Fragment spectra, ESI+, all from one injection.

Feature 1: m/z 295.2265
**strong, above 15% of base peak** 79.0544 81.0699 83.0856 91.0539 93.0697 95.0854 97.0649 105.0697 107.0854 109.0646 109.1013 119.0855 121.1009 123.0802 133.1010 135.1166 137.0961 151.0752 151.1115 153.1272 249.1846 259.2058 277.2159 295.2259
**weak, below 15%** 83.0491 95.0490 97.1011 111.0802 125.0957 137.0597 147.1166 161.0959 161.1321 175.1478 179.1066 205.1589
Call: The ion is C18H31O3+. (p = 1.00). Retention 375 s.
Peak formulas, by exact mass: 79.0544 = C6H7+ | 81.0699 = C6H9+ | 83.0491 = C5H7O+ | 83.0856 = C6H11+ | 91.0539 = C7H7+ | 93.0697 = C7H9+ | 95.0490 = C6H7O+ | 95.0854 = C7H11+ | 97.0649 = C6H9O+ loss of C12H22O2 | 97.1011 = C7H13+ loss of C11H18O3 | 105.0697 = C8H9+ loss of C10H22O3 | 107.0854 = C8H11+ loss of C10H20O3 | 109.0646 = C7H9O+ loss of C11H22O2 | 109.1013 = C8H13+ loss of C10H18O3 | 111.0802 = C7H11O+ loss of C11H20O2 | 119.0855 = C9H11+ loss of C9H20O3 | 135.1166 = C10H15+ loss of C8H16O3 | 137.0597 = C8H9O2+ loss of C10H22O | 137.0961 = C9H13O+ loss of C9H18O2 | 147.1166 = C11H15+ loss of C7H16O3 | 151.0752 = C9H11O2+ loss of C9H20O | 151.1115 = C10H15O+ loss of C8H16O2 | 153.1272 = C10H17O+ loss of C8H14O2 | 161.0959 = C11H13O+ loss of C7H18O2 | 161.1321 = C12H17+ loss of C6H14O3 | 175.1478 = C13H19+ loss of C5H12O3 | 179.1066 = C11H15O2+ loss of C7H16O | 205.1589 = C14H21O+ loss of C4H10O2 | 249.1846 = C16H25O2+ loss of C2H6O | 259.2058 = C18H27O+ loss of 2 H2O | 277.2159 = C18H29O2+ loss of H2O | 295.2259 = C18H31O3+ (precursor)

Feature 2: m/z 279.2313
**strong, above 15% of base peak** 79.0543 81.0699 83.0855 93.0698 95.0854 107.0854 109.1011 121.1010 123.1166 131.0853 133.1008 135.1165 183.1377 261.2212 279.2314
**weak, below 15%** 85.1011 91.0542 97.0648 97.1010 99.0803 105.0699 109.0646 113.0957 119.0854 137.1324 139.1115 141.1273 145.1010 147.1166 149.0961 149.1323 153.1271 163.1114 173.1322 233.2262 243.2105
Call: The ion is C18H31O2+. Likely class: Fatty Acyls. (p = 1.00). Retention 382 s.
Peak formulas, by exact mass: 79.0543 = C6H7+ | 81.0699 = C6H9+ loss of C12H22O2 | 83.0855 = C6H11+ loss of C12H20O2 | 85.1011 = C6H13+ loss of C12H18O2 | 91.0542 = C7H7+ loss of C11H24O2 | 93.0698 = C7H9+ loss of C11H22O2 | 95.0854 = C7H11+ loss of C11H20O2 | 97.0648 = C6H9O+ loss of C12H22O | 97.1010 = C7H13+ loss of C11H18O2 | 99.0803 = C6H11O+ loss of C12H20O | 105.0699 = C8H9+ loss of C10H22O2 | 107.0854 = C8H11+ loss of C10H20O2 | 109.0646 = C7H9O+ loss of C11H22O | 109.1011 = C8H13+ loss of C10H18O2 | 113.0957 = C7H13O+ loss of C11H18O | 119.0854 = C9H11+ loss of C9H20O2 | 123.1166 = C9H15+ loss of C9H16O2 | 131.0853 = C10H11+ loss of C8H20O2 | 135.1165 = C10H15+ loss of C8H16O2 | 137.1324 = C10H17+ loss of C8H14O2 | 139.1115 = C9H15O+ loss of C9H16O | 141.1273 = C9H17O+ loss of C9H14O | 145.1010 = C11H13+ loss of C7H18O2 | 147.1166 = C11H15+ loss of C7H16O2 | 149.1323 = C11H17+ loss of C7H14O2 | 153.1271 = C10H17O+ loss of C8H14O | 163.1114 = C11H15O+ loss of C7H16O | 183.1377 = C11H19O2+ loss of C7H12 | 233.2262 = C17H29+ loss of CH2O2 | 243.2105 = C18H27+ loss of 2 H2O | 261.2212 = C18H29O+ loss of H2O | 279.2314 = C18H31O2+ (precursor)

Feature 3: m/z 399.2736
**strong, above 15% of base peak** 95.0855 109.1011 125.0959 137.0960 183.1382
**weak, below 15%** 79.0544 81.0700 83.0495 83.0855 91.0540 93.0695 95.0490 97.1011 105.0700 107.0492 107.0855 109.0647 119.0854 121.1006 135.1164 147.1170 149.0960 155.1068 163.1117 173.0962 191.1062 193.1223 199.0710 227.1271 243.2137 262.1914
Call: The ion is C22H39O6+. (p = 0.92). Retention 387 s.
Peak formulas, by exact mass: 79.0544 = C6H7+ | 81.0700 = C6H9+ | 83.0495 = C5H7O+ | 83.0855 = C6H11+ | 91.0540 = C7H7+ | 93.0695 = C7H9+ | 95.0490 = C6H7O+ | 95.0855 = C7H11+ | 97.1011 = C7H13+ | 105.0700 = C8H9+ | 107.0492 = C7H7O+ | 107.0855 = C8H11+ | 109.0647 = C7H9O+ | 109.1011 = C8H13+ | 119.0854 = C9H11+ | 135.1164 = C10H15+ | 137.0960 = C9H13O+ | 147.1170 = C11H15+ | 155.1068 = C9H15O2+ | 163.1117 = C11H15O+ | 173.0962 = C12H13O+ | 183.1382 = C11H19O2+ | 191.1062 = C12H15O2+ | 193.1223 = C12H17O2+ | 227.1271 = C12H19O4+ loss of C10H20O2

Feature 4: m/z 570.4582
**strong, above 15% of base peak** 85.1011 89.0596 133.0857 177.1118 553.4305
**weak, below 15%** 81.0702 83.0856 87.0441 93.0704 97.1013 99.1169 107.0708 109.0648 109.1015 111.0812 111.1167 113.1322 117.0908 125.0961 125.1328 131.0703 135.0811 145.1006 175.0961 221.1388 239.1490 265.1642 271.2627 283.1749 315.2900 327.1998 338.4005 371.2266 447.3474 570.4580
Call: Level 3: related to the [M+NH4]+ ion of Polidocanol, CCCCCCCCCCCCOCCOCCOCCOCCOCCOCCOCCOCCOCCO, with -CH2O (-30.0106 Da). Likely C29H60O9, observed as [M+NH4]+. The link is tentative. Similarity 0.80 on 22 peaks. Retention 387 s.
Peak formulas, by exact mass: 83.0856 = C6H11+ | 85.1011 = C6H13+ | 87.0441 = C4H7O2+ | 89.0596 = C4H9O2+ | 97.1013 = C7H13+ | 99.1169 = C7H15+ | 107.0708 = C4H11O3+ | 111.1167 = C8H15+ | 113.1322 = C8H17+ | 117.0908 = C6H13O2+ | 125.1328 = C9H17+ | 131.0703 = C6H11O3+ | 175.0961 = C8H15O4+ | 177.1118 = C8H17O4+ | 221.1388 = C10H21O5+ | 239.1490 = C10H23O6+ | 265.1642 = C12H25O6+ | 271.2627 = C17H35O2+ | 283.1749 = C12H27O7+ | 327.1998 = C14H31O8+ | 371.2266 = C16H35O9+ loss of C13H29N | 553.4305 = C29H61O9+ loss of NH3 | 570.4580 = C29H64NO9+ (precursor)

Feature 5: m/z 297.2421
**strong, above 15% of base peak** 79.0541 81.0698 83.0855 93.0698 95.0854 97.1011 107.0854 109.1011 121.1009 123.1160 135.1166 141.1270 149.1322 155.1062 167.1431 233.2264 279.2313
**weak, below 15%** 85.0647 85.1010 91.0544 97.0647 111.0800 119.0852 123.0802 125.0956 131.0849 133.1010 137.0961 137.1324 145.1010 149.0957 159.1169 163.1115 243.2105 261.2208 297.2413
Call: The ion is C18H33O3+. (p = 1.00). Retention 388 s.
Peak formulas, by exact mass: 79.0541 = C6H7+ | 81.0698 = C6H9+ | 83.0855 = C6H11+ | 85.0647 = C5H9O+ | 85.1010 = C6H13+ | 91.0544 = C7H7+ | 93.0698 = C7H9+ | 95.0854 = C7H11+ | 97.0647 = C6H9O+ | 97.1011 = C7H13+ | 107.0854 = C8H11+ loss of C10H22O3 | 109.1011 = C8H13+ loss of C10H20O3 | 111.0800 = C7H11O+ loss of C11H22O2 | 119.0852 = C9H11+ loss of C9H22O3 | 123.1160 = C9H15+ loss of C9H18O3 | 131.0849 = C10H11+ loss of C8H22O3 | 135.1166 = C10H15+ loss of C8H18O3 | 137.0961 = C9H13O+ loss of C9H20O2 | 137.1324 = C10H17+ loss of C8H16O3 | 141.1270 = C9H17O+ loss of C9H16O2 | 145.1010 = C11H13+ loss of C7H20O3 | 149.1322 = C11H17+ loss of C7H16O3 | 155.1062 = C9H15O2+ loss of C9H18O | 159.1169 = C12H15+ loss of C6H18O3 | 163.1115 = C11H15O+ loss of C7H18O2 | 167.1431 = C11H19O+ loss of C7H14O2 | 233.2264 = C17H29+ loss of CH2O2 + H2O | 243.2105 = C18H27+ loss of 3 H2O | 261.2208 = C18H29O+ loss of 2 H2O | 279.2313 = C18H31O2+ loss of H2O | 297.2413 = C18H33O3+ (precursor)

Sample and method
MS platform: Q Exactive
Run type: blank
Project: Homechem LCMS data
Tags: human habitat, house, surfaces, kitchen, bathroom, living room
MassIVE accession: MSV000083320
